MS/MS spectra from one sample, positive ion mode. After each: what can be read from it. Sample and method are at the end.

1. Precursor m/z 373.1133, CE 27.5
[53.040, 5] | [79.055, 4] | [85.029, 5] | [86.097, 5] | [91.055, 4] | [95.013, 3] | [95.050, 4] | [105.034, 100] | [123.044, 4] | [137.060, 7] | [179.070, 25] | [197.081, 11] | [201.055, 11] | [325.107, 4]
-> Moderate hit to 6-(3-benzoyloxy-2-hydroxypropoxy)-3,4,5-trihydroxyoxane-2-carboxylic acid, O=C(OCC(O)COC1OC(C(=O)O)C(O)C(O)C1O)c1ccccc1; C16H20O10 as [M+H]+. The formula is firmer than the structure.
Annotated peaks: 79.055: C6H7+; 85.029: C4H5O2+; 95.013: C5H3O2+; 95.050: C6H7O+; 105.034: C7H5O+; 123.044: C7H7O2+; 179.070: C10H11O3+ (loss of C6H10O7); 197.081: C10H13O4+ (loss of C6H8O6); 201.055: C12H9O3+ (loss of C4H12O7)

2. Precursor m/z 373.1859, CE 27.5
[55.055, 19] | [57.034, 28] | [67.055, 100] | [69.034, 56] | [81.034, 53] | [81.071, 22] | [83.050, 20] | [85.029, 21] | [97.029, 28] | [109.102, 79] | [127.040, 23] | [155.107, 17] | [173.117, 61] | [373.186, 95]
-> Ion formula C18H29O8+; adduct and structure open. Confidence 0.96.
Annotated peaks: 55.055: C4H7+; 57.034: C3H5O+; 67.055: C5H7+; 69.034: C4H5O+; 81.034: C5H5O+; 81.071: C6H9+; 83.050: C5H7O+; 85.029: C4H5O2+; 97.029: C5H5O2+; 109.102: C8H13+; 127.040: C6H7O3+; 155.107: C9H15O2+; 173.117: C9H17O3+; 373.186: C18H29O8+ (precursor)

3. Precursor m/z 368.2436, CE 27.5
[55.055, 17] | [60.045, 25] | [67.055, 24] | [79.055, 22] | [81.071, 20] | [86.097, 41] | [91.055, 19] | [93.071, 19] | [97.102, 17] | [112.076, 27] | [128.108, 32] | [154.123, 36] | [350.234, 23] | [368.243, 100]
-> Ion formula C20H34NO5+; adduct and structure open. Confidence 0.98.
Annotated peaks: 55.055: C4H7+; 60.045: C2H6NO+; 67.055: C5H7+; 79.055: C6H7+; 81.071: C6H9+; 86.097: C5H12N+; 91.055: C7H7+; 93.071: C7H9+; 97.102: C7H13+; 112.076: C6H10NO+; 128.108: C7H14NO+; 154.123: C9H16NO+; 350.234: C20H32NO4+ (loss of H2O); 368.243: C20H34NO5+ (precursor)

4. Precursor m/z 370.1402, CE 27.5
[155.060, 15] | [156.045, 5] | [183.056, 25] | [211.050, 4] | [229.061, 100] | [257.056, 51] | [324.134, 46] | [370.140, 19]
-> Likely formula C19H19N3O5 ([M+H]+, ion C19H20N3O5+). Likely class: Carboxylic acids and derivatives. Confidence 0.96.
Annotated peaks: 155.060: C10H7N2+; 156.045: C10H6NO+; 183.056: C11H7N2O+ (loss of C8H13NO4); 211.050: C12H7N2O2+ (loss of C7H13NO3); 229.061: C12H9N2O3+ (loss of C7H11NO2); 257.056: C13H9N2O4+ (loss of C6H11NO); 324.134: C18H18N3O3+ (loss of CH2O2); 370.140: C19H20N3O5+ (precursor)

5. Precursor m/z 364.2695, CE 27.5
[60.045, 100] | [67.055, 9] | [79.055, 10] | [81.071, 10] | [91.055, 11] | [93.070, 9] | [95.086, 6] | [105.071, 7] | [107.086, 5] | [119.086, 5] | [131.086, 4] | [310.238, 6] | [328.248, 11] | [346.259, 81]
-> Likely formula C18H37NO6 ([M+H]+, ion C18H38NO6+). Likely class: Pyrrolidines. Confidence 0.99.
Annotated peaks: 60.045: C2H6NO+; 67.055: C5H7+; 79.055: C6H7+; 81.071: C6H9+; 91.055: C7H7+; 93.070: C7H9+; 95.086: C7H11+; 105.071: C8H9+; 107.086: C8H11+; 119.086: C9H11+; 131.086: C10H11+; 310.238: C18H32NO3+ (loss of 3 H2O); 328.248: C18H34NO4+ (loss of 2 H2O); 346.259: C18H36NO5+ (loss of H2O)

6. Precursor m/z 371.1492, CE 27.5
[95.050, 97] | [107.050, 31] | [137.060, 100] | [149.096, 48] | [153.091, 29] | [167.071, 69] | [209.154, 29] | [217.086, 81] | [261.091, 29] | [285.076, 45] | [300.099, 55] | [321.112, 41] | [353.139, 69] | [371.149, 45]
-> Ion formula C21H23O6+; adduct and structure open. Confidence 0.99.
Annotated peaks: 95.050: C6H7O+; 107.050: C7H7O+; 137.060: C8H9O2+; 149.096: C10H13O+; 153.091: C9H13O2+; 167.071: C9H11O3+; 217.086: C13H13O3+ (loss of C8H10O3); 261.091: C18H13O2+ (loss of C3H10O4); 285.076: C16H13O5+ (loss of C5H10O); 300.099: C17H16O5+•; 321.112: C20H17O4+ (loss of CH6O2); 353.139: C21H21O5+ (loss of H2O); 371.149: C21H23O6+ (precursor)

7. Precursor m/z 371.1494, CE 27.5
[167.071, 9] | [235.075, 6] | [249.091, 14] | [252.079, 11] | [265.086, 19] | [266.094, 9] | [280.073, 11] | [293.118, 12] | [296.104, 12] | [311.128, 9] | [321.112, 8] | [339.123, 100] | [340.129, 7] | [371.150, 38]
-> Ion formula C21H23O6+; adduct and structure open. Confidence 0.94.
Annotated peaks: 167.071: C9H11O3+; 249.091: C17H13O2+ (loss of C4H10O4); 252.079: C16H12O3+•; 265.086: C17H13O3+ (loss of C4H10O3); 280.073: C17H12O4+•; 293.118: C19H17O3+ (loss of C2H6O3); 296.104: C18H16O4+•; 311.128: C19H19O4+ (loss of C2H4O2); 339.123: C20H19O5+ (loss of CH4O); 371.150: C21H23O6+ (precursor)

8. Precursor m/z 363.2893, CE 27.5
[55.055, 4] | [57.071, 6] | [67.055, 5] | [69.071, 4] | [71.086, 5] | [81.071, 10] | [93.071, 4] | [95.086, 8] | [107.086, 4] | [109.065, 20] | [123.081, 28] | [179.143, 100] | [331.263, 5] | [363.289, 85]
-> Ion formula C23H39O3+; adduct and structure open. Likely class: Fatty Acyls. Confidence 1.00.
Annotated peaks: 57.071: C4H9+; 67.055: C5H7+; 69.071: C5H9+; 71.086: C5H11+; 81.071: C6H9+; 95.086: C7H11+; 109.065: C7H9O+; 123.081: C8H11O+; 179.143: C12H19O+ (loss of C11H20O2); 331.263: C22H35O2+ (loss of CH4O); 363.289: C23H39O3+ (precursor)

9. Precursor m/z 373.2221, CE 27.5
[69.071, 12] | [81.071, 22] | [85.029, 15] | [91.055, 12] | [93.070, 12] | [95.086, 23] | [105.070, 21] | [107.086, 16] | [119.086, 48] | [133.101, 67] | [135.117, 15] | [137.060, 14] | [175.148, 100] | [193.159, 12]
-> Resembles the [M+H]+ spectrum of Linarionoside B (CC1=C(CCC(C)OC2OC(CO)C(O)C(O)C2O)C(C)(C)CC(O)C1, m/z 375.2377); the precursor differs by -H2. Formula C19H32O7, [M+H]+. The link is tentative.
Annotated peaks: 81.071: C6H9+; 85.029: C4H5O2+; 91.055: C7H7+; 93.070: C7H9+; 95.086: C7H11+; 105.070: C8H9+; 107.086: C8H11+; 119.086: C9H11+; 133.101: C10H13+; 135.117: C10H15+; 175.148: C13H19+ (loss of C6H14O7); 193.159: C13H21O+ (loss of C6H12O6)

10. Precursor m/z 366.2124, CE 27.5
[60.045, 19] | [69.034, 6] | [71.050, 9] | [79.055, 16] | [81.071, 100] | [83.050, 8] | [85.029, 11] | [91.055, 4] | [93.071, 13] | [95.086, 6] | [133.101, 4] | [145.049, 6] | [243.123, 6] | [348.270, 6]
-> Likely formula C16H28O8 ([M+NH4]+, ion C16H32NO8+). Confidence 0.96.
Annotated peaks: 69.034: C4H5O+; 71.050: C4H7O+; 79.055: C6H7+; 81.071: C6H9+; 83.050: C5H7O+; 85.029: C4H5O2+; 91.055: C7H7+; 93.071: C7H9+; 95.086: C7H11+; 133.101: C10H13+; 145.049: C6H9O4+

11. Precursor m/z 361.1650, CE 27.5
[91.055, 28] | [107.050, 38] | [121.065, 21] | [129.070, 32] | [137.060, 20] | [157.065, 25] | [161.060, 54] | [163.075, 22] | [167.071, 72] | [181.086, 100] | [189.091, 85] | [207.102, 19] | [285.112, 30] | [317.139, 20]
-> Ion formula C20H25O6+; adduct and structure open. Confidence 1.00.
Annotated peaks: 91.055: C7H7+; 107.050: C7H7O+; 121.065: C8H9O+; 129.070: C10H9+; 137.060: C8H9O2+; 157.065: C11H9O+; 161.060: C10H9O2+; 163.075: C10H11O2+ (loss of C10H14O4); 167.071: C9H11O3+ (loss of C11H14O3); 181.086: C10H13O3+ (loss of C10H12O3); 189.091: C12H13O2+ (loss of C8H12O4); 207.102: C12H15O3+ (loss of C8H10O3); 285.112: C17H17O4+ (loss of C3H8O2); 317.139: C18H21O5+ (loss of C2H4O)

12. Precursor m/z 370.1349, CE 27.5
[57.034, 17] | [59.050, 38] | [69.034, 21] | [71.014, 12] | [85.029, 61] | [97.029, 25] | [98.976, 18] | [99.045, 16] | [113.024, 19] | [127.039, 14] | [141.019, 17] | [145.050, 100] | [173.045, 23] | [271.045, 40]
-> Likely formula C13H20O11 ([M+NH4]+, ion C13H24NO11+). Likely class: Organooxygen compounds. Confidence 0.99.
Annotated peaks: 57.034: C3H5O+; 59.050: C3H7O+; 69.034: C4H5O+; 71.014: C3H3O2+; 85.029: C4H5O2+; 97.029: C5H5O2+; 99.045: C5H7O2+; 113.024: C5H5O3+; 127.039: C6H7O3+; 141.019: C6H5O4+; 145.050: C6H9O4+; 173.045: C7H9O5+ (loss of C6H15NO6); 271.045: C11H11O8+ (loss of C2H13NO3)

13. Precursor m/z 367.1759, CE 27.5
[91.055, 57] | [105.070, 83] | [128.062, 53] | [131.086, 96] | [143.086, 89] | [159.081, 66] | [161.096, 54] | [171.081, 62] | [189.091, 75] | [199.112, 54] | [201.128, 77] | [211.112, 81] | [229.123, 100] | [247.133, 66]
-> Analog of NX2 toxin (CC(=O)OC1CC2(C)C3(CO3)C1OC1C=C(C)CC(O)C12CO); mass difference +42.0106, +C2H2O. Formula C19H26O7, [M+H]+. The formula is firmer than the structure.
Annotated peaks: 91.055: C7H7+; 105.070: C8H9+; 128.062: C10H8+•; 131.086: C10H11+; 143.086: C11H11+; 159.081: C11H11O+; 161.096: C11H13O+; 171.081: C12H11O+ (loss of C7H16O6); 189.091: C12H13O2+ (loss of C7H14O5); 199.112: C14H15O+ (loss of C5H12O6); 201.128: C14H17O+ (loss of C5H10O6); 229.123: C15H17O2+ (loss of C4H10O5)

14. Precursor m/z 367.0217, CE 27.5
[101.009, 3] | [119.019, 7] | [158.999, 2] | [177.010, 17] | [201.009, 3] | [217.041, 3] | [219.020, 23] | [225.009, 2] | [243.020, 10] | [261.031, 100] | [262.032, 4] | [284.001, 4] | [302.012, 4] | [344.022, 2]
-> Not annotated.

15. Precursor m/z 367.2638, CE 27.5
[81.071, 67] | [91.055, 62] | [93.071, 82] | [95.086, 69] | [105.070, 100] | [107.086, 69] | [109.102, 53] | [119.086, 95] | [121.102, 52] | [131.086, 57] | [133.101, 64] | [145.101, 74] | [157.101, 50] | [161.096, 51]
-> Ion formula C25H35O2+; adduct and structure open. Likely class: Prenol lipids. Confidence 0.99.
Chance of each structure: 19% CC(C=O)=CC=CC=C(C)C=CC=C(C)C=CC1C(C)=CC(O)CC1(C)C as [M+H]+; 8% CC(C=O)=CC=CC=C(C)C=CC=C(C)C=CC1(O)C(C)(C)CCCC1(C)O as [M+H-H2O]+; 73% none of these
Annotated peaks: 81.071: C6H9+; 91.055: C7H7+; 93.071: C7H9+; 95.086: C7H11+; 105.070: C8H9+; 107.086: C8H11+; 109.102: C8H13+; 119.086: C9H11+; 121.102: C9H13+; 131.086: C10H11+; 133.101: C10H13+; 145.101: C11H13+; 157.101: C12H13+; 161.096: C11H13O+

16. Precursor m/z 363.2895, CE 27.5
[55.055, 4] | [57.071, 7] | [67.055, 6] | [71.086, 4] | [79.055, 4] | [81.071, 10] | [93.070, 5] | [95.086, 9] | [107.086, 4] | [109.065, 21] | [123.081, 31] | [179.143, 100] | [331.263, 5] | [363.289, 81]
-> Ion formula C23H39O3+; adduct and structure open. Likely class: Fatty Acyls. Confidence 0.96.
Annotated peaks: 57.071: C4H9+; 67.055: C5H7+; 71.086: C5H11+; 79.055: C6H7+; 81.071: C6H9+; 93.070: C7H9+; 95.086: C7H11+; 107.086: C8H11+; 109.065: C7H9O+; 123.081: C8H11O+; 179.143: C12H19O+ (loss of C11H20O2); 363.289: C23H39O3+ (precursor)

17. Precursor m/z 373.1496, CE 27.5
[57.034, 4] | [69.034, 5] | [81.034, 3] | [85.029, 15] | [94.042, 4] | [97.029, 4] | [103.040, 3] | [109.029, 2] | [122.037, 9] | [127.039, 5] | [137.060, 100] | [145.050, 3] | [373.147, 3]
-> Likely formula C17H24O9 ([M+H]+, ion C17H25O9+). Confidence 0.82.
Annotated peaks: 57.034: C3H5O+; 69.034: C4H5O+; 85.029: C4H5O2+; 97.029: C5H5O2+; 127.039: C6H7O3+; 137.060: C8H9O2+; 373.147: C17H25O9+ (precursor)

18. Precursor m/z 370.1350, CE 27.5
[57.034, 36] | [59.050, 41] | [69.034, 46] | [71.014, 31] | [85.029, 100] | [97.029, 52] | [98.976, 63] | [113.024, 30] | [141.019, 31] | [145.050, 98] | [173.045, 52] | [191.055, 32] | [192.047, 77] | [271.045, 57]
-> Likely formula C13H20O11 ([M+NH4]+, ion C13H24NO11+). Likely class: Organooxygen compounds. Confidence 0.99.
Annotated peaks: 57.034: C3H5O+; 59.050: C3H7O+; 69.034: C4H5O+; 71.014: C3H3O2+; 85.029: C4H5O2+; 97.029: C5H5O2+; 113.024: C5H5O3+; 141.019: C6H5O4+; 145.050: C6H9O4+; 173.045: C7H9O5+ (loss of C6H15NO6); 191.055: C7H11O6+ (loss of C6H13NO5); 271.045: C11H11O8+ (loss of C2H13NO3)

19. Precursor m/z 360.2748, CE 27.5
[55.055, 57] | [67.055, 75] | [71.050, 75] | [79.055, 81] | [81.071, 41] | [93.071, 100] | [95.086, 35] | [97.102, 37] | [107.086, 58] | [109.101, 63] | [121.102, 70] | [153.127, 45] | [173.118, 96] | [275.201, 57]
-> Likely formula C19H34O5 ([M+NH4]+, ion C19H38NO5+). Likely class: Fatty Acyls. Confidence 0.94.
Annotated peaks: 55.055: C4H7+; 67.055: C5H7+; 71.050: C4H7O+; 79.055: C6H7+; 81.071: C6H9+; 93.071: C7H9+; 95.086: C7H11+; 97.102: C7H13+; 107.086: C8H11+; 109.101: C8H13+; 121.102: C9H13+; 153.127: C10H17O+; 173.118: C9H17O3+ (loss of C10H21NO2); 275.201: C18H27O2+ (loss of CH11NO3)

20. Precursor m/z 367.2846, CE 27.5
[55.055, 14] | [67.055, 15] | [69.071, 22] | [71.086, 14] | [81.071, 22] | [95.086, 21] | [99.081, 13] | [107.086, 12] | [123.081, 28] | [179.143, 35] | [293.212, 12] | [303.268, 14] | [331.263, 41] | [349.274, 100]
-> Likely formula C22H38O4 ([M+H]+, ion C22H39O4+). Confidence 0.92.
Annotated peaks: 55.055: C4H7+; 67.055: C5H7+; 69.071: C5H9+; 71.086: C5H11+; 81.071: C6H9+; 95.086: C7H11+; 99.081: C6H11O+; 107.086: C8H11+; 123.081: C8H11O+; 179.143: C12H19O+ (loss of C10H20O3); 293.212: C18H29O3+ (loss of C4H10O); 303.268: C21H35O+ (loss of CH2O2 + H2O); 331.263: C22H35O2+ (loss of 2 H2O); 349.274: C22H37O3+ (loss of H2O)

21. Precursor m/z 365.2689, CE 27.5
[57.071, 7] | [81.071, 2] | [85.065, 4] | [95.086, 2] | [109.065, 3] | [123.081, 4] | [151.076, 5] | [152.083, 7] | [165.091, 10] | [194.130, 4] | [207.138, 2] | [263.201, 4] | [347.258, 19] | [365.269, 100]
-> Ion formula C22H37O4+; adduct and structure open. Confidence 1.00.
Annotated peaks: 57.071: C4H9+; 81.071: C6H9+; 85.065: C5H9O+; 95.086: C7H11+; 109.065: C7H9O+; 123.081: C8H11O+; 151.076: C9H11O2+; 152.083: C9H12O2+•; 165.091: C10H13O2+; 194.130: C12H18O2+•; 207.138: C13H19O2+ (loss of C9H18O2); 263.201: C17H27O2+ (loss of C5H10O2); 347.258: C22H35O3+ (loss of H2O); 365.269: C22H37O4+ (precursor)

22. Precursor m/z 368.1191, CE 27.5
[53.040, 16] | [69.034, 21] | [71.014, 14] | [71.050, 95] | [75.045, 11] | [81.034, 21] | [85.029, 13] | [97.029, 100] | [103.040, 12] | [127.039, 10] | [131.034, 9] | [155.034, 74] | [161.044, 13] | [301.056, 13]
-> Ion formula probably C13H22NO11+. Confidence 0.82.
Annotated peaks: 53.040: C4H5+; 69.034: C4H5O+; 71.014: C3H3O2+; 71.050: C4H7O+; 75.045: C3H7O2+; 81.034: C5H5O+; 85.029: C4H5O2+; 97.029: C5H5O2+; 103.040: C4H7O3+; 127.039: C6H7O3+; 131.034: C5H7O4+; 155.034: C7H7O4+; 161.044: C6H9O5+; 301.056: C12H13O9+ (loss of CH9NO2)

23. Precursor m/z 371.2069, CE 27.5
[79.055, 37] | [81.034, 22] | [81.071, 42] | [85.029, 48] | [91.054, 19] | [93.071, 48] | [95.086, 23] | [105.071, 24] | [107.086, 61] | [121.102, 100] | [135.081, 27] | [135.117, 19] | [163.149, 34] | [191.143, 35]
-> Ion formula C19H31O7+; adduct and structure open. Confidence 1.00.
Annotated peaks: 79.055: C6H7+; 81.034: C5H5O+; 81.071: C6H9+; 85.029: C4H5O2+; 91.054: C7H7+; 93.071: C7H9+; 95.086: C7H11+; 105.071: C8H9+; 107.086: C8H11+; 121.102: C9H13+; 135.081: C9H11O+; 135.117: C10H15+; 163.149: C12H19+; 191.143: C13H19O+ (loss of C6H12O6)

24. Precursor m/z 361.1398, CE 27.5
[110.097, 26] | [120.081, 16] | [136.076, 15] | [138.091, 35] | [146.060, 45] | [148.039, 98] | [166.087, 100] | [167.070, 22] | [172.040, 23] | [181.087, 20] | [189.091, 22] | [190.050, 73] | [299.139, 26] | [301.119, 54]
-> Likely formula C18H20N2O6 ([M+H]+, ion C18H21N2O6+). Confidence 0.92.
Annotated peaks: 110.097: C7H12N+; 120.081: C8H10N+; 136.076: C8H10NO+; 138.091: C8H12NO+; 146.060: C9H8NO+; 148.039: C8H6NO2+; 166.087: C9H12NO2+ (loss of C9H9NO4); 167.070: C9H11O3+ (loss of C9H10N2O3); 172.040: C10H6NO2+ (loss of C8H15NO4); 181.087: C10H13O3+ (loss of C8H8N2O3); 189.091: C12H13O2+ (loss of C6H8N2O4); 190.050: C10H8NO3+ (loss of C8H13NO3); 299.139: C17H19N2O3+ (loss of CH2O3); 301.119: C16H17N2O4+ (loss of C2H4O2)

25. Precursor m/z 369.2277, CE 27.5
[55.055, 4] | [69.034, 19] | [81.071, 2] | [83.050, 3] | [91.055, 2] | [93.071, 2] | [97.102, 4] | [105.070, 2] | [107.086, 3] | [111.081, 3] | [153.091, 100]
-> Ion formula C20H33O6+; adduct and structure open. Confidence 0.91.
Annotated peaks: 69.034: C4H5O+; 153.091: C9H13O2+

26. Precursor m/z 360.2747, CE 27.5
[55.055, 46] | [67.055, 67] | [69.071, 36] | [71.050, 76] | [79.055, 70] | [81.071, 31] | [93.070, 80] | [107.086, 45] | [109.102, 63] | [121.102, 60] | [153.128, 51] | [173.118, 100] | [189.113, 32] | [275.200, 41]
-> Likely formula C19H34O5 ([M+NH4]+, ion C19H38NO5+). Likely class: Fatty Acyls. Confidence 0.94.
Annotated peaks: 55.055: C4H7+; 67.055: C5H7+; 69.071: C5H9+; 71.050: C4H7O+; 79.055: C6H7+; 81.071: C6H9+; 93.070: C7H9+; 107.086: C8H11+; 109.102: C8H13+; 121.102: C9H13+; 153.128: C10H17O+; 173.118: C9H17O3+ (loss of C10H21NO2); 189.113: C9H17O4+ (loss of C10H21NO)

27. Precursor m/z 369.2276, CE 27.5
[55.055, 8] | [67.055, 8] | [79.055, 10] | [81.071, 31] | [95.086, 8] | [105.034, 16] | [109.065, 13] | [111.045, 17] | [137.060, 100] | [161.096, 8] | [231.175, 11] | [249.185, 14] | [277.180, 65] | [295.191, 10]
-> Ion formula C20H33O6+; adduct and structure open. Confidence 0.92.
Annotated peaks: 55.055: C4H7+; 67.055: C5H7+; 79.055: C6H7+; 81.071: C6H9+; 95.086: C7H11+; 105.034: C7H5O+; 109.065: C7H9O+; 111.045: C6H7O2+; 137.060: C8H9O2+; 161.096: C11H13O+; 231.175: C16H23O+ (loss of C4H10O5); 249.185: C16H25O2+ (loss of C4H8O4); 277.180: C17H25O3+ (loss of C3H8O3); 295.191: C17H27O4+ (loss of C3H6O2)

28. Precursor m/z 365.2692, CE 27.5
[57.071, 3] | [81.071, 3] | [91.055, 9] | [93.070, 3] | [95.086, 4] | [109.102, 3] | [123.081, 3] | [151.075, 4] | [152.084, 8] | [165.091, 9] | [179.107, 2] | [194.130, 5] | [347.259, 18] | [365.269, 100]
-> Ion formula C22H37O4+; adduct and structure open. Confidence 1.00.
Annotated peaks: 57.071: C4H9+; 81.071: C6H9+; 91.055: C7H7+; 93.070: C7H9+; 95.086: C7H11+; 109.102: C8H13+; 123.081: C8H11O+; 151.075: C9H11O2+; 152.084: C9H12O2+•; 165.091: C10H13O2+; 179.107: C11H15O2+ (loss of C11H22O2); 194.130: C12H18O2+•; 347.259: C22H35O3+ (loss of H2O); 365.269: C22H37O4+ (precursor)

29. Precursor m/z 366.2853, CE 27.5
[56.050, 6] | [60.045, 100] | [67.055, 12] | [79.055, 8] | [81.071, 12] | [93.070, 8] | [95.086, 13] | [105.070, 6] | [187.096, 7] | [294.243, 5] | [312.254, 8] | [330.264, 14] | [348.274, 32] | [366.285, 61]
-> Likely formula C18H39NO6 ([M+H]+, ion C18H40NO6+). Confidence 0.98.
Annotated peaks: 56.050: C3H6N+; 60.045: C2H6NO+; 67.055: C5H7+; 79.055: C6H7+; 81.071: C6H9+; 93.070: C7H9+; 95.086: C7H11+; 105.070: C8H9+; 187.096: C9H15O4+ (loss of C9H25NO2); 294.243: C18H32NO2+ (loss of H8O4); 312.254: C18H34NO3+ (loss of 3 H2O); 330.264: C18H36NO4+ (loss of 2 H2O); 348.274: C18H38NO5+ (loss of H2O); 366.285: C18H40NO6+ (precursor)

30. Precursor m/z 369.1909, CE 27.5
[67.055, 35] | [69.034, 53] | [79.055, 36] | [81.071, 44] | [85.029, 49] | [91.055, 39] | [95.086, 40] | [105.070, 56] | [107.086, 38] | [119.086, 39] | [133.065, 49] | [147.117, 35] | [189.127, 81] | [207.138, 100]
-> Ion formula C19H29O7+; adduct and structure open. Confidence 0.99.
Annotated peaks: 67.055: C5H7+; 69.034: C4H5O+; 79.055: C6H7+; 81.071: C6H9+; 85.029: C4H5O2+; 91.055: C7H7+; 95.086: C7H11+; 105.070: C8H9+; 107.086: C8H11+; 119.086: C9H11+; 133.065: C9H9O+; 147.117: C11H15+; 189.127: C13H17O+ (loss of C6H12O6); 207.138: C13H19O2+ (loss of C6H10O5)

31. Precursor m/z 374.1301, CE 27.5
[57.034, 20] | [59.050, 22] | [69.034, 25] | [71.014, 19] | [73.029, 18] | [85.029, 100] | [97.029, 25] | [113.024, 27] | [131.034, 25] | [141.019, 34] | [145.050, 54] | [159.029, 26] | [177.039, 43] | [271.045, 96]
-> Likely formula C12H20O12 ([M+NH4]+, ion C12H24NO12+). Confidence 1.00.
Annotated peaks: 57.034: C3H5O+; 59.050: C3H7O+; 69.034: C4H5O+; 71.014: C3H3O2+; 73.029: C3H5O2+; 85.029: C4H5O2+; 97.029: C5H5O2+; 113.024: C5H5O3+; 131.034: C5H7O4+; 141.019: C6H5O4+; 145.050: C6H9O4+; 159.029: C6H7O5+; 177.039: C6H9O6+ (loss of C6H15NO6); 271.045: C11H11O8+ (loss of CH13NO4)

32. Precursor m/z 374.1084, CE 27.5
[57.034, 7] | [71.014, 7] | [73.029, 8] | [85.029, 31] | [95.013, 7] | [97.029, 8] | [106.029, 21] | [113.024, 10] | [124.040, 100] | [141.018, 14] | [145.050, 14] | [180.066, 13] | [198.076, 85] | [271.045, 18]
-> Ion formula C15H20NO10+; adduct and structure open. Likely class: Organooxygen compounds. Confidence 1.00.
Annotated peaks: 57.034: C3H5O+; 71.014: C3H3O2+; 73.029: C3H5O2+; 85.029: C4H5O2+; 95.013: C5H3O2+; 97.029: C5H5O2+; 106.029: C6H4NO+; 113.024: C5H5O3+; 124.040: C6H6NO2+; 141.018: C6H5O4+; 145.050: C6H9O4+; 180.066: C9H10NO3+ (loss of C6H10O7); 198.076: C9H12NO4+ (loss of C6H8O6); 271.045: C11H11O8+ (loss of C4H9NO2)

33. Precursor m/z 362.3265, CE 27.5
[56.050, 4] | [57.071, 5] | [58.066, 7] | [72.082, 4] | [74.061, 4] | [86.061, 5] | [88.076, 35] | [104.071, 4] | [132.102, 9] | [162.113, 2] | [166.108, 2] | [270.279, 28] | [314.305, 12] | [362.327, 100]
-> Ion formula C20H44NO4+; adduct and structure open. Likely class: Organonitrogen compounds. Confidence 0.97.
Annotated peaks: 56.050: C3H6N+; 57.071: C4H9+; 58.066: C3H8N+; 72.082: C4H10N+; 74.061: C3H8NO+; 86.061: C4H8NO+; 88.076: C4H10NO+; 104.071: C4H10NO2+; 132.102: C6H14NO2+; 162.113: C7H16NO3+; 166.108: C6H16NO4+ (loss of C14H28); 270.279: C17H36NO+ (loss of C3H8O3); 314.305: C19H40NO2+ (loss of CH4O2); 362.327: C20H44NO4+ (precursor)

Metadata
Organism listed for the study: Euonymus alatus
MS platform: Q Exactive
Dataset: Reference metabolome of Euonymus alatus, several tissues, redundant spectra removed
